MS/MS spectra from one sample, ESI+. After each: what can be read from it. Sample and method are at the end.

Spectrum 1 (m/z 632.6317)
data = {252.2690: (4, "C17H34N+"), 264.2690: (44, "C18H34N+"), 282.2801: (8, "C18H36NO+"), 368.3902: 1, 602.6246: (3, "C41H80NO+ (CH2O lost)"), 614.6238: (11, "C42H80NO+ (H2O lost)"), 632.6345: (100, "C42H82NO2+ precursor")}
Result: The ion is C42H82NO2+. Class: Sphingolipids. (p = 1.00). Elutes at 8.8 min.

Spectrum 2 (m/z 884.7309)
data = {184.0728: (10, "C9H12O4+•"), 549.4864: (6, "C35H65O4+"), 573.4899: (20, "C37H65O4+"), 575.5018: (33, "C37H67O4+"), 587.4671: (33, "C37H63O5+"), 589.4848: (15, "C37H65O5+"), 611.4670: (29, "C39H63O5+"), 613.4815: (15, "C39H65O5+"), 849.6941: (16, "C55H93O6+ (H2O + NH3 lost)"), 867.7056: (100, "C55H95O7+ (NH3 lost)")}
Result: Likely formula C55H94O7 ([M+NH4]+, ion C55H98NO7+). Class: Glycerolipids. (p = 0.97). Elutes at 8.9 min.

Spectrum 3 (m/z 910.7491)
data = {549.4866: 16, 575.5037: 21, 589.4822: 13, 591.4956: (18, "C35H68NaO5+"), 599.5035: 26, 601.5175: 11, 611.4640: (12, "C37H64NaO5+"), 613.4812: 63, 875.7128: 56, 893.7188: (100, "C55H98NaO7+ (NH3 lost)")}
Result: The ion is C55H101NNaO7+. This ion alone may not settle the call. (p = 0.95). Elutes at 9.0 min.

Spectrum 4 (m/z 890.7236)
data = {571.4714: (44, "C37H63O4+"), 575.5028: (24, "C37H67O4+"), 577.5186: (70, "C37H69O4+"), 591.4982: (77, "C37H67O5+"), 593.5129: (29, "C37H69O5+"), 595.4703: (11, "C39H63O4+"), 603.5322: 10, 617.5136: (100, "C39H69O5+"), 619.4716: (9, "C41H63O4+"), 873.7485: 39}
Result: Ion formula probably C57H96NO6+. Elutes at 9.5 min.

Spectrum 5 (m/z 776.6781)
data = {479.4098: (9, "C30H55O4+"), 503.4086: (10, "C32H55O4+"), 519.4426: (3, "C33H59O4+"), 531.4414: (2, "C34H59O4+"), 547.4713: (6, "C35H63O4+"), 575.5031: (34, "C37H67O4+"), 591.3521: 2, 716.4669: 2, 758.7405: 8, 776.6756: (100, "C48H90NO6+ precursor")}
Result: [M+NH4]+ of TG 45:3, C48H86O6 (rule-based lipid annotation). Elutes at 9.5 min.

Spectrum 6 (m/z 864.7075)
data = {519.4411: (25, "C33H59O4+"), 543.4412: (13, "C35H59O4+"), 545.4571: (13, "C35H61O4+"), 547.4717: (16, "C35H63O4+"), 549.4886: (11, "C35H65O4+"), 551.5024: (31, "C35H67O4+"), 565.4835: (20, "C35H65O5+"), 577.5171: 19, 591.4972: (100, "C37H67O5+"), 847.7122: 47}
Result: Ion formula probably C55H94NO6+. Elutes at 9.6 min.

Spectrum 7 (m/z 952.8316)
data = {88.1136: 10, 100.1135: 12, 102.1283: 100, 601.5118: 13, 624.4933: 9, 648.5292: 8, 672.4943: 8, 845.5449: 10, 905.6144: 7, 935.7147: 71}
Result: The ion is C61H110NO6+. Class: Glycerolipids. (p = 1.00). Elutes at 9.9 min.

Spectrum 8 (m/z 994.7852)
data = {311.2368: (1, "C22H31O+"), 337.2733: (2, "C21H37O3+"), 647.5023: (13, "C43H67O4+"), 649.5181: (32, "C43H69O4+"), 651.5364: 1, 697.5179: (8, "C47H69O4+"), 977.7584: (9, "C65H101O6+ (NH3 lost)"), 994.7831: (100, "C65H104NO6+ precursor")}
Result: Lipid: TG 62:13 (C65H100O6, [M+NH4]+). Elutes at 9.9 min.

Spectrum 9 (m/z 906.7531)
data = {561.4869: (16, "C36H65O4+"), 573.4873: (5, "C37H65O4+"), 585.4844: 3, 587.5035: (15, "C38H67O4+"), 609.4875: (7, "C40H65O4+"), 611.5024: (2, "C40H67O4+"), 621.4853: 4, 647.5012: 4, 889.7286: (10, "C58H97O6+ (NH3 lost)"), 906.7534: (100, "C58H100NO6+ precursor")}
Result: Level 3: TG 55:8 | C58H96O6 | [M+NH4]+. Elutes at 9.9 min.

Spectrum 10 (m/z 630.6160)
data = {250.2517: 2, 252.2700: (2, "C17H34N+"), 262.2533: (20, "C18H32N+"), 264.2677: 12, 280.2612: 3, 282.2794: (2, "C18H36NO+"), 600.6098: (1, "C41H78NO+ (CH2O lost)"), 612.6062: (8, "C42H78NO+ (H2O lost)"), 630.6184: (100, "C42H80NO2+ precursor")}
Result: [M+H-H2O]+ of Cer 42:2;O2, C42H81NO3 (rule-based lipid annotation). Elutes at 10.3 min.

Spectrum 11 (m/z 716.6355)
data = {83.0870: 4, 161.1324: 3, 215.1783: 4, 255.2085: 8, 311.2740: (5, "C23H35+"), 369.3512: (100, "C27H45+"), 395.3683: (54, "C29H47+"), 699.6052: (4, "C49H79O2+ (NH3 lost)"), 716.6343: (63, "C49H82NO2+ precursor")}
Result: Fragments are those of a cholesteryl ester. Mass fits CE 22:5, C49H78O2, as [M+NH4]+. The chain is known only by its carbons and double bonds. Elutes at 10.7 min.

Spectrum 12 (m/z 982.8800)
data = {597.4858: (6, "C39H65O4+"), 599.5048: (5, "C39H67O4+"), 633.5804: (2, "C41H77O4+"), 659.6000: (2, "C43H79O4+"), 661.6154: (5, "C43H81O4+"), 683.5983: (3, "C45H79O4+"), 685.6109: (13, "C45H81O4+"), 687.6257: 7, 965.8512: (11, "C63H113O6+ (NH3 lost)"), 982.8779: (100, "C63H116NO6+ precursor")}
Result: Level 3: TG 60:5 | C63H112O6 | [M+NH4]+. Only the total of carbons and double bonds is known. Elutes at 11.0 min.

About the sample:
Species: Rattus norvegicus
Treatment: untrained control
Method: RP LC-QTOF
Sex: Female
Strain: low responder to training (LRT)
Time: 106 week of age
Material: plasma
Study: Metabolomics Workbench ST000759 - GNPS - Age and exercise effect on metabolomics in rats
